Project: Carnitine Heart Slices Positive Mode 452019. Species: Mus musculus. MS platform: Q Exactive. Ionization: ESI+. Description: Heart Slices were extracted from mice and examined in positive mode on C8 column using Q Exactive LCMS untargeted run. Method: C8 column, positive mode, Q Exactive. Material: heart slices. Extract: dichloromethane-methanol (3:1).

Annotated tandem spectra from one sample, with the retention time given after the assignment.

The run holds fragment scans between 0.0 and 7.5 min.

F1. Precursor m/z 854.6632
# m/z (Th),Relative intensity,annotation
67.0548,0.49,C5H7+
69.0705,0.31,C5H9+
79.0547,0.33,C6H7+
81.0703,0.81,C6H9+
86.0968,0.34,C5H12N+
93.0702,0.42,C7H9+
95.0859,0.67,C7H11+
105.0701,0.24,C8H9+
107.0857,0.28,C8H11+
109.1013,0.35,C8H13+
121.1012,0.25,C9H13+
184.0732,1.00,
197.0807,0.83,C10H13O4+
599.5034,0.25,C39H67O4+
F2. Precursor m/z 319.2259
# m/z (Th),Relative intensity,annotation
67.0548,0.93,C5H7+
71.0861,0.64,C5H11+
79.0548,0.85,C6H7+
81.0704,0.94,C6H9+
87.0445,0.90,C4H7O2+
91.0546,1.00,C7H7+
93.0703,0.86,C7H9+
95.0859,0.70,C7H11+
105.0701,0.80,C8H9+
119.0857,0.75,C9H11+
189.1638,0.82,C14H21+
301.2154,0.66,
317.3238,0.81,
319.2265,0.64,C20H31O3+ precursor
F3. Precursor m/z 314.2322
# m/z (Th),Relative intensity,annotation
60.0814,0.09,C3H10N+
67.0549,0.09,C5H7+
69.0705,0.09,C5H9+
79.0547,0.08,C6H7+
81.0704,0.10,C6H9+
85.0289,1.00,C4H5O2+
91.0546,0.10,C7H7+
93.0702,0.07,C7H9+
95.0858,0.06,C7H11+
105.0702,0.05,C8H9+
137.0458,0.39,
212.2006,0.08,C13H26NO+
255.1575,0.05,
314.2322,0.38,C17H32NO4+ precursor
F4. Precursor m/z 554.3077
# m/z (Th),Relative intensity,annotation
57.0706,0.28,C4H9+
67.0548,0.34,C5H7+
71.0861,0.22,C5H11+
79.0547,0.22,C6H7+
81.0704,0.28,C6H9+
86.0969,0.45,C5H12N+
91.0546,0.32,C7H7+
95.0859,0.26,C7H11+
101.0237,0.23,C4H5O3+
104.1073,0.37,C5H14NO+
124.9999,0.26,C2H6O4P+
142.0263,0.35,C2H9NO4P+
184.0733,1.00,
413.2897,0.85,C23H41O6+
F5. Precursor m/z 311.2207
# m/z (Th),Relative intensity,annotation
55.0550,0.17,C4H7+
57.0706,0.20,C4H9+
67.0549,0.19,C5H7+
69.0705,0.12,C5H9+
71.0861,0.25,C5H11+
79.0547,0.11,C6H7+
81.0704,0.20,C6H9+
83.0860,0.12,C6H11+
93.0703,0.11,C7H9+
95.0859,0.19,C7H11+
97.1015,0.13,C7H13+
107.0857,0.09,C8H11+
293.2105,1.00,C18H29O3+ (loss of H2O)
294.2142,0.21,
F6. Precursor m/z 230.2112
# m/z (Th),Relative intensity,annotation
55.0550,0.68,C4H7+
67.0549,0.86,C5H7+
69.0705,1.00,C5H9+
70.0657,0.93,
81.0704,0.69,C6H9+
83.0860,0.59,C6H11+
93.0702,0.48,C7H9+
95.0859,0.71,C7H11+
97.1015,0.56,C7H13+
109.1014,0.55,C8H13+
121.1013,0.50,C9H13+
142.0863,0.95,
177.1637,0.78,C13H21+ (loss of 2 H2O + NH3)
195.1746,0.55,C13H23O+ (loss of H2O + NH3)
F7. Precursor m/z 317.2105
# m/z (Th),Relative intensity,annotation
67.0549,0.69,C5H7+
69.0704,0.41,C5H9+
79.0547,0.64,C6H7+
81.0704,0.76,C6H9+
91.0546,0.76,C7H7+
93.0702,0.51,C7H9+
95.0859,0.40,C7H11+
105.0701,0.69,C8H9+
117.0700,0.54,C9H9+
119.0856,0.38,C9H11+
129.0700,0.43,C10H9+
131.0856,0.57,C10H11+
299.1995,0.43,
317.2104,1.00,C20H29O3+ precursor
F8. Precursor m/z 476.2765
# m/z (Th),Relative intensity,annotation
62.0607,0.46,C2H8NO+
67.0549,0.49,C5H7+
79.0548,0.35,C6H7+
81.0704,0.45,C6H9+
86.0969,0.31,C5H12N+
91.0547,0.26,C7H7+
93.0703,0.35,C7H9+
95.0859,0.31,C7H11+
104.1074,0.18,C5H14NO+
128.1070,0.32,C7H14NO+
137.0458,0.39,
174.1124,0.30,C8H16NO3+
184.0733,0.46,
335.2574,1.00,C21H35O3+
F9. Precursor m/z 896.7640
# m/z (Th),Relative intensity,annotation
67.0548,0.44,C5H7+
69.0704,0.14,C5H9+
79.0547,0.16,C6H7+
81.0704,0.43,C6H9+
86.0969,0.32,C5H12N+
93.0702,0.19,C7H9+
95.0859,0.33,C7H11+
107.0859,0.10,C8H11+
109.1014,0.12,C8H13+
124.9998,0.27,
184.0733,1.00,
599.5033,0.47,C39H67O4+
600.5072,0.17,
601.5172,0.10,
F10. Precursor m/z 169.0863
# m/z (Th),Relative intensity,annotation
57.0342,0.79,C3H5O+
67.0548,0.63,C5H7+
79.0547,0.43,C6H7+ (loss of C3H6O3)
81.0704,0.59,C6H9+ (loss of C3H4O3)
84.9601,0.37,
95.0495,0.49,C6H7O+ (loss of C3H6O2)
95.0859,0.74,C7H11+ (loss of C2H2O3)
107.0494,0.36,C7H7O+ (loss of C2H6O2)
109.0286,1.00,C6H5O2+ (loss of C3H8O)
109.0650,0.41,C7H9O+ (loss of C2H4O2)
121.0843,0.33,
123.0805,0.73,C8H11O+ (loss of CH2O2)
128.9508,0.33,
151.0752,0.89,C9H11O2+ (loss of H2O)
F11. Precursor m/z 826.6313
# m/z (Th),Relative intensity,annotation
67.0548,0.10,C5H7+
81.0703,0.20,C6H9+
86.0968,0.32,C5H12N+
91.0545,0.08,C7H7+
93.0702,0.12,C7H9+
95.0859,0.15,C7H11+
105.0701,0.07,C8H9+
107.0857,0.10,C8H11+
109.1013,0.09,C8H13+
121.1012,0.07,C9H13+
124.9998,0.19,C2H6O4P+
184.0732,1.00,
185.0769,0.07,
197.0807,0.33,C10H13O4+
F12. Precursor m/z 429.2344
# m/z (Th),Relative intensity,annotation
70.0657,1.00,C4H8N+
72.0813,0.23,C4H10N+
81.0340,0.06,C5H5O+
84.0449,0.11,C4H6NO+
84.0812,0.21,C5H10N+
86.0969,0.14,C5H12N+
104.1073,0.12,C5H14NO+
110.0716,0.07,C5H8N3+
129.1023,0.10,C6H13N2O+
136.0616,0.14,C4H10NO4+
137.0458,0.08,
184.0731,0.09,
215.1388,0.54,C10H19N2O3+
216.1424,0.06,
F13. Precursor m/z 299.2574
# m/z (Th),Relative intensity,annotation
55.0549,0.44,C4H7+
57.0705,0.77,C4H9+
67.0548,0.71,C5H7+
69.0704,0.70,C5H9+
71.0861,0.43,C5H11+
79.0545,0.39,C6H7+
81.0704,1.00,C6H9+
83.0861,0.47,C6H11+
85.0288,0.54,C4H5O2+
93.0702,0.43,C7H9+
95.0858,0.95,C7H11+
97.1017,0.46,C7H13+
109.1016,0.37,C8H13+
279.2302,0.35,
F14. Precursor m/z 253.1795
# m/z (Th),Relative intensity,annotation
55.0550,0.26,C4H7+
67.0549,0.47,C5H7+
69.0705,0.26,C5H9+
79.0548,0.37,C6H7+
81.0704,1.00,C6H9+
91.0546,0.31,C7H7+
93.0703,0.43,C7H9+
95.0859,0.48,C7H11+
105.0702,0.25,C8H9+
107.0858,0.29,C8H11+
109.0651,0.41,C7H9O+
109.1014,0.26,C8H13+
119.0857,0.22,C9H11+
235.1692,0.43,C15H23O2+ (loss of H2O)
F15. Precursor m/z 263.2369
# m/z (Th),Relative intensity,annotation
55.0550,0.52,C4H7+
67.0548,0.82,C5H7+
69.0704,0.53,C5H9+
79.0547,0.47,C6H7+
81.0703,1.00,C6H9+
84.9601,0.89,
91.0546,0.40,C7H7+
93.0701,0.62,C7H9+
95.0859,0.71,C7H11+
105.0700,0.48,C8H9+
109.1016,0.39,C8H13+
121.1011,0.40,C9H13+
220.9665,0.47,
263.2361,0.49,C18H31O+ precursor

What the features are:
F1 (854.6632): Formula only (level 4): ion C49H93NO8P+; adduct uncertain. RT 5.0 min.
F2 (319.2259): The ion is C20H31O3+. RT 3.0 min.
F3 (314.2322): The ion is C17H32NO4+. Likely class: Fatty Acyls. RT 2.5 min.
F4 (554.3077): The ion is C25H49NO10P+. Likely class: Glycerophospholipids. RT 2.9 min.
F5 (311.2207): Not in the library, but it fragments like FA 18:3;O offset by +15.9949 = +O. Formula C18H30O4, [M+H]+. The scaffold is a hypothesis. RT 2.8 min.
F6 (230.2112): The ion is C13H28NO2+. RT 2.6 min.
F7 (317.2105): The ion is C20H29O3+. RT 2.7 min.
F8 (476.2765): The ion is C23H43NO7P+. Likely class: Glycerophospholipids. RT 2.6 min.
F9 (896.7640): Level 4: C57H102NO6+. RT 4.2 min.
F10 (169.0863): The ion is C9H13O3+. RT 2.1 min.
F11 (826.6313): Level 4: C47H89NO8P+. RT 4.9 min.
F12 (429.2344): C19H33N4O7+; most likely C19H32N4O7 as [M+H]+. No structure assigned. RT 2.0 min.
F13 (299.2574): The ion is C18H35O3+. RT 4.9 min.
F14 (253.1795): The ion is C15H25O3+. RT 2.7 min.
F15 (263.2369): The ion is C18H31O+. RT 5.9 min.
